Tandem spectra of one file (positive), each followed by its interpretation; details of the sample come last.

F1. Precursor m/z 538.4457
big peaks (>50%):
503.410 [C32H55O4+ (loss of H2O + NH3)]; 249.185 [C16H25O2+]
mid-size peaks (15-50%):
301.058; 299.061; 269.211 [C16H29O3+]; 267.195 [C16H27O3+]; 251.201 [C16H27O2+]; 231.174 [C16H23O+]; 213.164 [C16H21+]; 147.117 [C11H15+]; 133.101 [C10H13+]; 121.102 [C9H13+]; 95.086 [C7H11+]; 81.071 [C6H9+]
small peaks (<15%):
521.423 [C32H57O5+ (loss of NH3)]; 275.200 [C18H27O2+]; 223.063; 203.180 [C15H23+]; 189.164 [C14H21+]; 155.107 [C9H15O2+]; 149.133 [C11H17+]; 143.071 [C7H11O3+]; 135.117 [C10H15+]; 123.117 [C9H15+]; 119.086 [C9H11+]; 109.102 [C8H13+]; 107.086 [C8H11+]; 93.070 [C7H9+]
Annotation: Ion formula probably C32H60NO5+. RT 6.9 min.

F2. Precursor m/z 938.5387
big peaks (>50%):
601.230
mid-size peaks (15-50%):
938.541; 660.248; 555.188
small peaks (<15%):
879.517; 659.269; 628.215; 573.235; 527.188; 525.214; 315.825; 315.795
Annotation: No annotation. RT 7.0 min.

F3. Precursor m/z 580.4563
big peaks (>50%):
291.195 [C18H27O3+]
mid-size peaks (15-50%):
545.419 [C34H57O5+ (loss of H2O + NH3)]; 309.206 [C18H29O4+]; 273.184 [C18H25O2+]
small peaks (<15%):
580.452 [precursor]; 563.429 [C34H59O6+ (loss of NH3)]; 527.412 [C34H55O4+ (loss of 2 H2O + NH3)]; 317.211 [C20H29O3+]; 315.810; 291.163; 289.179 [C18H25O3+]; 271.227 [C16H31O3+]; 189.112 [C9H17O4+]; 181.086 [C10H13O3+]; 167.107 [C10H15O2+]; 161.133 [C12H17+]; 161.097 [C11H13O+]; 153.091 [C9H13O2+]; 145.101 [C11H13+]; 135.117 [C10H15+]; 133.101 [C10H13+]; 123.081 [C8H11O+]; 121.102 [C9H13+]; 119.086 [C9H11+]; 105.070 [C8H9+]; 95.086 [C7H11+]; 83.086 [C6H11+]; 81.070 [C6H9+]
Annotation: Ion formula probably C34H62NO6+. RT 7.0 min.

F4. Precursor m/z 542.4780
big peaks (>50%):
507.441 [C32H59O4+ (loss of H2O + NH3)]
mid-size peaks (15-50%):
271.227 [C16H31O3+]; 217.195 [C16H25+]
small peaks (<15%):
542.481 [precursor]; 253.216 [C16H29O2+]; 251.201; 235.205 [C16H27O+]; 179.142; 165.128; 161.133; 153.127; 151.148; 151.112; 147.117 [C11H15+]; 137.132; 135.117; 133.101 [C10H13+]; 127.112; 123.117; 121.101 [C9H13+]; 119.086; 111.117 [C8H15+]; 109.102 [C8H13+]; 97.102 [C7H13+]; 95.086 [C7H11+]; 93.070; 83.086 [C6H11+]; 81.070 [C6H9+]
Annotation: Likely formula C32H60O5 ([M+NH4]+, ion C32H64NO5+). RT 7.1 min.

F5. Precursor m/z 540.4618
big peaks (>50%):
269.211 [C16H29O3+]; 251.201 [C16H27O2+]; 155.107 [C9H15O2+]
small peaks (<15%):
540.460 [precursor]; 523.435; 505.427 [C32H57O4+ (loss of H2O + NH3)]; 315.819; 267.196; 251.227; 249.185 [C16H25O2+]; 233.190 [C16H25O+]; 231.174; 223.206 [C15H27O+]; 215.179; 205.195 [C15H25+]; 149.133; 141.128; 135.117; 133.101 [C10H13+]; 125.096; 123.117 [C9H15+]; 121.101 [C9H13+]; 113.096; 109.101 [C8H13+]; 107.085; 95.086 [C7H11+]; 93.070; 81.070
Annotation: Ion formula probably C32H62NO5+. RT 7.1 min.

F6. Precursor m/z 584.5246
big peaks (>50%):
549.489 [C35H65O4+ (loss of H2O + NH3)]; 313.274 [C19H37O3+]; 311.258 [C19H35O3+]
small peaks (<15%):
339.289 [C21H39O3+]; 293.211; 285.242 [C17H33O3+]; 239.238; 237.222; 135.117; 123.117; 121.101; 109.102; 97.102 [C7H13+]; 95.086 [C7H11+]; 85.102; 83.086 [C6H11+]; 81.071 [C6H9+]
Annotation: diacylglycerol; DG 16:0_16:1; C35H66O5; [M+NH4]+. RT 7.2 min.

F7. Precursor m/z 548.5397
big peaks (>50%):
548.539 [precursor]; 264.268 [C18H34N+]
small peaks (<15%):
531.402; 530.529 [C36H68NO+ (loss of H2O)]; 506.009; 292.302; 284.293; 282.279 [C18H36NO+]; 252.268 [C17H34N+]; 240.175; 236.238 [C16H30N+]; 236.068; 229.122; 211.206; 194.134; 193.195 [C14H25+]; 123.117; 109.101; 97.102; 95.086 [C7H11+]; 91.952; 91.947; 85.065 [C5H9O+]; 81.071 [C6H9+]
Annotation: Ion formula C36H70NO2+; adduct and structure open. Class: Sphingolipids. RT 7.2 min.

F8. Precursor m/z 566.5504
big peaks (>50%):
548.540 [C36H70NO2+ (loss of H2O)]; 264.268 [C18H34N+]
mid-size peaks (15-50%):
236.238 [C16H30N+]; 208.206 [C14H26N+]
small peaks (<15%):
566.553 [precursor]; 548.627; 530.532 [C36H68NO+ (loss of 2 H2O)]; 315.824; 315.790; 292.299 [C20H38N+]; 282.279 [C18H36NO+]; 275.202; 252.269 [C17H34N+]; 135.116; 121.101; 109.102; 107.086; 95.086; 81.071
Annotation: Cer 18:1;O2/18:0, C36H71NO3, [M+H]+; ceramide by its class-specific fragments. RT 7.2 min.

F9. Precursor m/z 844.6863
big peaks (>50%):
682.634 [C42H84NO5+]; 664.624 [C42H82NO4+]
mid-size peaks (15-50%):
280.263 [C18H34NO+]; 262.253 [C18H32N+]
small peaks (<15%):
646.615 [C42H80NO3+]; 628.603; 384.385; 298.273 [C18H36NO2+]; 263.236 [C18H31O+]; 245.227 [C18H29+]; 119.086; 95.086; 91.951; 81.071
Annotation: Likely formula C48H93NO10 ([M+H]+, ion C48H94NO10+). Class: Sphingolipids. RT 7.3 min.

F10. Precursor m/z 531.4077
big peaks (>50%):
531.407 [precursor]; 105.001 [C3H5O2S+]
mid-size peaks (15-50%):
345.209 [C18H33O4S+]
small peaks (<15%):
291.199 [C15H31O3S+]; 273.189 [C15H29O2S+]; 123.011 [C3H7O3S+]; 111.117 [C8H15+]; 97.102 [C7H13+]; 85.102 [C6H13+]; 83.086 [C6H11+]; 77.006 [C2H5OS+]
Annotation: [M+H]+ of C30H58O5S; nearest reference CCCCCCCCCCCCOC(=O)CCSCCC(=O)OCCCCCCC(O)CCCCC, or a close isomer. Branching and double-bond position are not determined by this spectrum. (Organic acids and derivatives / Carboxylic acids and derivatives). RT 7.4 min.

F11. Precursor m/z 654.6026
big peaks (>50%):
654.603 [precursor]; 636.592 [C40H78NO4+ (loss of H2O)]
mid-size peaks (15-50%):
618.585; 280.263 [C18H34NO+]; 262.253 [C18H32N+]
small peaks (<15%):
636.700; 619.473; 600.572 [C40H74NO2+ (loss of 3 H2O)]; 381.240; 356.354 [C22H46NO2+]; 298.273 [C18H36NO2+]; 263.237 [C18H31O+]; 250.252; 245.227 [C18H29+]; 153.092 [C9H13O2+]; 147.117; 135.117; 133.102 [C10H13+]; 121.102 [C9H13+]; 119.086 [C9H11+]; 109.102; 107.086; 105.071; 97.102; 95.086 [C7H11+]; 93.071; 91.951; 81.070 [C6H9+]
Annotation: Likely formula C40H79NO5 ([M+H]+, ion C40H80NO5+). Class: Sphingolipids. RT 7.5 min.

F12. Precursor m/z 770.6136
big peaks (>50%):
752.603 [C44H82NO8+ (loss of H2O)]; 262.253 [C18H32N+]
mid-size peaks (15-50%):
590.550 [C38H72NO3+]; 572.540 [C38H70NO2+]
small peaks (<15%):
574.552; 560.537; 328.321; 315.820; 280.263 [C18H34NO+]; 250.253 [C17H32N+]; 245.226 [C18H29+]; 233.226; 133.101; 121.101; 119.085; 107.086; 95.086; 94.066; 81.070
Annotation: Ion formula C44H84NO9+; adduct and structure open. RT 7.9 min.

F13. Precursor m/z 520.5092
big peaks (>50%):
520.509 [precursor]; 264.269 [C18H34N+]
small peaks (<15%):
502.496; 490.502; 282.279 [C18H36NO+]; 252.268 [C17H34N+]; 236.237 [C16H30N+]; 91.950
Annotation: Ion formula C34H66NO2+; adduct and structure open. Class: Sphingolipids. RT 8.1 min.

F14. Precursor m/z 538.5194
big peaks (>50%):
520.509 [C34H66NO2+ (loss of H2O)]; 264.268 [C18H34N+]
small peaks (<15%):
502.499 [C34H64NO+ (loss of 2 H2O)]; 301.060; 299.061; 282.279 [C18H36NO+]; 252.269 [C17H34N+]; 236.237 [C16H30N+]; 208.206
Annotation: Fragments are those of a ceramide. Mass fits Cer 18:1;O2/16:0, C34H67NO3, as [M+H]+. RT 8.1 min.

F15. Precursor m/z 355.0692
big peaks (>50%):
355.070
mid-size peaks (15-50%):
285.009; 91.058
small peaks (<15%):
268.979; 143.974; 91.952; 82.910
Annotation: No confident match or formula. RT 8.1 min.

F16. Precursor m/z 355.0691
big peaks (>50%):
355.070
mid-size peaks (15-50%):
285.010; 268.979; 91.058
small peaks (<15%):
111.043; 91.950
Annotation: No confident match or formula. RT 8.2 min.

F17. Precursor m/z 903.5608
big peaks (>50%):
903.563 [precursor]; 607.255 [C35H35N4O6+]
mid-size peaks (15-50%):
625.265 [C35H37N4O7+]; 589.245 [C35H33N4O5+]; 547.235 [C33H31N4O4+]
small peaks (<15%):
885.543; 765.829; 575.226; 557.222; 531.240; 502.230; 315.814; 315.784; 298.233
Annotation: Likely formula C55H74N4O7 ([M+H]+, ion C55H75N4O7+). Class: Tetrapyrroles and derivatives. RT 8.3 min.
Ranked candidates for C55H74N4O7 [M+H]+: 23% C=Cc1c(C)c2cc3nc(c4c5nc(cc6[nH]c(cc1[nH]2)c(C)c6CC)C(C)=C5C(=O)OC4(O)C(=O)OC)C(CCC(=O)OCC=C(C)CCCC(C)CCCC(C)CCCC(C)C)C3C; 9% C=Cc1c(C)c2cc3nc(c4c5[nH]c(cc6nc(cc1[nH]2)C(CO)=C6CC)c(C)c5C(=O)C4(O)C(=O)OC)C(CCC(=O)OCC=C(C)CCCC(C)CCCC(C)CCCC(C)C)C3C (in silico); 68% not listed

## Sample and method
Source: Rivularia
MS platform: Q Exactive
Run details: method: metabolomics LC-MS/MS, positive mode, Q Exactive
Study: Native Metabolomics Protease Inhibitor Screening of Cyanobacteria Extracts
Accession: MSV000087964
